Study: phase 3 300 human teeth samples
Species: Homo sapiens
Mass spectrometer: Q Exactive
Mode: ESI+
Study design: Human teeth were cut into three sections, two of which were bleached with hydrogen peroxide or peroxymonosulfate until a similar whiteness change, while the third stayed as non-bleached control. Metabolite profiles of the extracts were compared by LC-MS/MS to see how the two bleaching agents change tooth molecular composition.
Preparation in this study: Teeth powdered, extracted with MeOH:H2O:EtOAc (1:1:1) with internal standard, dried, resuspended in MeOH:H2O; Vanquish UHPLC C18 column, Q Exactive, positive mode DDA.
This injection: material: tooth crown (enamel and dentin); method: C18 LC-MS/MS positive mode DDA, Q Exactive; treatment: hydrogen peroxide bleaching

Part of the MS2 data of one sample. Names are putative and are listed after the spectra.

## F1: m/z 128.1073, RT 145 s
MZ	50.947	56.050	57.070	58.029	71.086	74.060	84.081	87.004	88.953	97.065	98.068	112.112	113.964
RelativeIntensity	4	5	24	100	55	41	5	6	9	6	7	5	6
annotation	-	C3H6N+ (loss of C4H8O)	C4H9+ (loss of C3H5NO)	C2H4NO+ (loss of C5H10)	C5H11+ (loss of C2H3NO)	C3H8NO+ (loss of C4H6)	C5H10N+ (loss of C2H4O)	-	-	C6H9O+ (loss of CH5N)	-	-	-
## F2: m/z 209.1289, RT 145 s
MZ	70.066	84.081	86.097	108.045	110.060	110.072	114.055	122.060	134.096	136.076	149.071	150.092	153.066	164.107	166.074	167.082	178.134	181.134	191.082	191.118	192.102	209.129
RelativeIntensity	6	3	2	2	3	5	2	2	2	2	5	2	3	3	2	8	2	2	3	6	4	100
annotation	C4H8N+	C5H10N+	C5H12N+	C6H6NO+	C6H8NO+ (loss of C5H9NO)	-	C5H8NO2+ (loss of C6H9N)	C7H8NO+ (loss of C4H9NO)	C9H12N+ (loss of C2H5NO2)	C8H10NO+ (loss of C3H7NO)	C8H9N2O+ (loss of C3H8O)	C9H12NO+ (loss of C2H5NO)	C7H9N2O2+ (loss of C4H8)	C10H14NO+ (loss of CH3NO)	C8H10N2O2+•	C8H11N2O2+ (loss of C3H6)	-	C10H17N2O+ (loss of CO)	-	C11H15N2O+ (loss of H2O)	C11H14NO2+ (loss of NH3)	C11H17N2O2+ (precursor)
## F3: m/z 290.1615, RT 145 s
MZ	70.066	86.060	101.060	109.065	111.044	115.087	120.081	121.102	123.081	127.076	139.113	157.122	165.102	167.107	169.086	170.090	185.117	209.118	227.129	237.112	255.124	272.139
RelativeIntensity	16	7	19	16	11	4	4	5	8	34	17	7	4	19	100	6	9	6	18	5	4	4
annotation	-	-	C5H9O2+	C7H9O+	C6H7O2+	-	-	C9H13+	C8H11O+	C7H11O2+	C9H15O+	C9H17O2+	-	C10H15O2+	C9H13O3+	-	C10H17O3+	C12H17O3+ (loss of CH7NO3)	C12H19O4+ (loss of CH5NO2)	C13H17O4+ (loss of 2 H2O + NH3)	-	-
## F4: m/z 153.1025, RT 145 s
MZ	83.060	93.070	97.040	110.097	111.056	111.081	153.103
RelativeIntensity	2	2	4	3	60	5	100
annotation	C4H7N2+ (loss of C4H6O)	-	C4H5N2O+ (loss of C4H8)	C7H12N+ (loss of HNCO)	C5H7N2O+ (loss of C3H6)	C7H11O+ (loss of CH2N2)	C8H13N2O+ (precursor)
## F5: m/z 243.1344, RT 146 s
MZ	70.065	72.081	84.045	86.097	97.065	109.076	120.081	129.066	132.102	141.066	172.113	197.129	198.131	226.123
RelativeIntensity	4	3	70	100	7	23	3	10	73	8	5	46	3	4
annotation	C4H8N+	C4H10N+	C4H6NO+	C5H12N+	-	-	-	C5H9N2O2+	C6H14NO2+	-	-	C10H17N2O2+ (loss of CH2O2)	-	-
## F6: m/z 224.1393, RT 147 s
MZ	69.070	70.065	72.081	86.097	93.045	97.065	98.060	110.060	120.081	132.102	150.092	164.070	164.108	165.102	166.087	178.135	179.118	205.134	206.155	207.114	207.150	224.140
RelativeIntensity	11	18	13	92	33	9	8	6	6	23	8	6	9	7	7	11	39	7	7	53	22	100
annotation	C5H9+	C4H8N+	C4H10N+	C5H12N+	C5H5N2+	C6H9O+	C5H8NO+	C6H8NO+	C8H10N+	C6H14NO2+ (loss of C5H4N2)	C9H12NO+ (loss of C2H6N2O)	-	C10H14NO+ (loss of CH4N2O)	C9H13N2O+ (loss of C2H5NO)	C9H12NO2+ (loss of C2H6N2)	C10H16N3+ (loss of CH2O2)	C10H15N2O+ (loss of CH3NO)	-	-	C11H15N2O2+ (loss of NH3)	-	C11H18N3O2+ (precursor)
## F7: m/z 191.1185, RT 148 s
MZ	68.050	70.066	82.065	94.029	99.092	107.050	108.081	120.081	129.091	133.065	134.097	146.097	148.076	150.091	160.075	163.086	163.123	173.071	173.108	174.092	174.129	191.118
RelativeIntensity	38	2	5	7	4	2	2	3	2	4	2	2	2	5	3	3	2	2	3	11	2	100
annotation	C4H6N+	C4H8N+	C5H8N+	C5H4NO+ (loss of C6H11N)	C5H11N2+ (loss of C6H4O)	C7H7O+ (loss of C4H8N2)	C7H10N+ (loss of C4H5NO)	C8H10N+ (loss of C3H5NO)	-	C9H9O+ (loss of C2H6N2)	C9H12N+ (loss of C2H3NO)	C10H12N+ (loss of CH3NO)	C9H10NO+ (loss of C2H5N)	C9H12NO+ (loss of C2H3N)	C10H10NO+ (loss of CH5N)	C9H11N2O+ (loss of C2H4)	C10H15N2+ (loss of CO)	-	C11H13N2+ (loss of H2O)	C11H12NO+ (loss of NH3)	-	C11H15N2O+ (precursor)
## F8: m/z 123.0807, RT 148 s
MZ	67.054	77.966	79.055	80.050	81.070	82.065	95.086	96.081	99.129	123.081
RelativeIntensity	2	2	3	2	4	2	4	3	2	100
annotation	C5H7+ (loss of C3H4O)	-	C6H7+ (loss of C2H4O)	-	C6H9+ (loss of C2H2O)	-	C7H11+ (loss of CO)	-	-	C8H11O+ (precursor)
## F9: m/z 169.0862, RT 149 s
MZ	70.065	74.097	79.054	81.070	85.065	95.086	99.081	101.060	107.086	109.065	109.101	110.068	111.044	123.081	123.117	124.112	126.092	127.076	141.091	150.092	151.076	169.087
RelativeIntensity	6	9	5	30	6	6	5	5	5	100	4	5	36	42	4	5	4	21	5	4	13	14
annotation	-	-	C6H7+ (loss of C3H6O3)	C6H9+ (loss of C3H4O3)	C5H9O+ (loss of C4H4O2)	C7H11+ (loss of C2H2O3)	C6H11O+ (loss of C3H2O2)	C5H9O2+ (loss of C4H4O)	C8H11+ (loss of CH2O3)	C7H9O+ (loss of C2H4O2)	-	-	C6H7O2+ (loss of C3H6O)	C8H11O+ (loss of CH2O2)	-	-	-	C7H11O2+ (loss of C2H2O)	C8H13O2+ (loss of CO)	-	C9H11O2+ (loss of H2O)	C9H13O3+ (precursor)
## F10: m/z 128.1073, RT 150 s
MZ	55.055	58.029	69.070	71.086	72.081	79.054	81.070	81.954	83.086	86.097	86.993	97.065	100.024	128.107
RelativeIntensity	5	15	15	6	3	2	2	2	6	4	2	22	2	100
annotation	C4H7+ (loss of C3H7NO)	C2H4NO+ (loss of C5H10)	C5H9+ (loss of C2H5NO)	C5H11+ (loss of C2H3NO)	C4H10N+ (loss of C3H4O)	C6H7+ (loss of CH7NO)	C6H9+ (loss of CH5NO)	-	C6H11+ (loss of CH3NO)	C5H12N+ (loss of C2H2O)	-	C6H9O+ (loss of CH5N)	-	C7H14NO+ (precursor)
## F11: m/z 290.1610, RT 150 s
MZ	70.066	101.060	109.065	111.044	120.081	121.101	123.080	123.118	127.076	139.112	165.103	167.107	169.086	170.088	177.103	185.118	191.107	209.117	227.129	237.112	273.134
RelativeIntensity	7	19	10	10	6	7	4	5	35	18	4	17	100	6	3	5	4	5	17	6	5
annotation	-	C5H9O2+	C7H9O+	C6H7O2+	-	C9H13+	-	C9H15+	C7H11O2+	C9H15O+	-	C10H15O2+	C9H13O3+	-	-	C10H17O3+	-	C12H17O3+ (loss of CH7NO3)	C12H19O4+ (loss of CH5NO2)	C13H17O4+ (loss of 2 H2O + NH3)	C13H21O6+ (loss of NH3)
## F12: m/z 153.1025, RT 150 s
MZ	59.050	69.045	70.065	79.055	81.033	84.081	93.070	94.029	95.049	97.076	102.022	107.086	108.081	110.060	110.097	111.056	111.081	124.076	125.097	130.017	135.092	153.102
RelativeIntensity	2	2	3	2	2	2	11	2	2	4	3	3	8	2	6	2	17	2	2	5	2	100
annotation	C3H7O+ (loss of C5H6N2)	C3H5N2+ (loss of C5H8O)	C4H8N+ (loss of C4H5NO)	C6H7+ (loss of C2H6N2O)	C5H5O+ (loss of C3H8N2)	C5H10N+ (loss of C3H3NO)	C7H9+ (loss of CH4N2O)	C5H4NO+ (loss of C3H9N)	C6H7O+ (loss of C2H6N2)	C5H9N2+ (loss of C3H4O)	-	-	C7H10N+ (loss of CH3NO)	C6H8NO+ (loss of C2H5N)	C7H12N+ (loss of HNCO)	C5H7N2O+ (loss of C3H6)	C7H11O+ (loss of CH2N2)	C7H10NO+ (loss of CH3N)	-	-	C8H11N2+ (loss of H2O)	C8H13N2O+ (precursor)

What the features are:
F1 (128.1073): Composition C7H14NO+; not identified further. Estimated probability 0.96.
F2 (209.1289): Composition C11H17N2O2+; not identified further. Estimated probability 0.97.
F3 (290.1615): Likely formula C13H20O6 ([M+NH4]+, ion C13H24NO6+). Estimated probability 0.91.
Ranked candidates for C13H20O6 [M+NH4]+: 5% 6,8-dioxotridecanedioic acid, O=C(O)CCCCC(=O)CC(=O)CCCCC(=O)O; 3% CCC1CC(=O)OC(C)CC(=O)OC(C)CC(=O)O1; 3% CC(C)(CC(=O)CC(=O)CC(C)(C)C(=O)O)C(=O)O (in silico); 89% none of these
F4 (153.1025): Composition C8H13N2O+; not identified further. Estimated probability 0.99.
F5 (243.1344): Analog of Pyroglutamylvaline (CC(C)C(NC(=O)C1CCC(=O)N1)C(=O)O); mass difference +14.0157, +CH2. Ion C11H19N2O4+, neutral C11H18N2O4. Likely change: one more CH2 (methylated form or homolog). The formula is firmer than the structure.
F6 (224.1393): Likely formula C11H17N3O2 ([M+H]+, ion C11H18N3O2+). Estimated probability 0.80.
F7 (191.1185): Composition C11H15N2O+; not identified further.
F8 (123.0807): Likely formula C8H10O ([M+H]+, ion C8H11O+). Estimated probability 0.95.
F9 (169.0862): Composition C9H13O3+; not identified further.
F10 (128.1073): Composition C7H14NO+; not identified further.
F11 (290.1610): Likely formula C13H20O6 ([M+NH4]+, ion C13H24NO6+). Estimated probability 0.92.
Ranked candidates for C13H20O6 [M+NH4]+: 5% 6,8-dioxotridecanedioic acid, O=C(O)CCCCC(=O)CC(=O)CCCCC(=O)O; 3% CCC1CC(=O)OC(C)CC(=O)OC(C)CC(=O)O1; 3% CC(C)(CC(=O)CC(=O)CC(C)(C)C(=O)O)C(=O)O (in silico); 89% none of these
F12 (153.1025): Composition C8H13N2O+; not identified further.
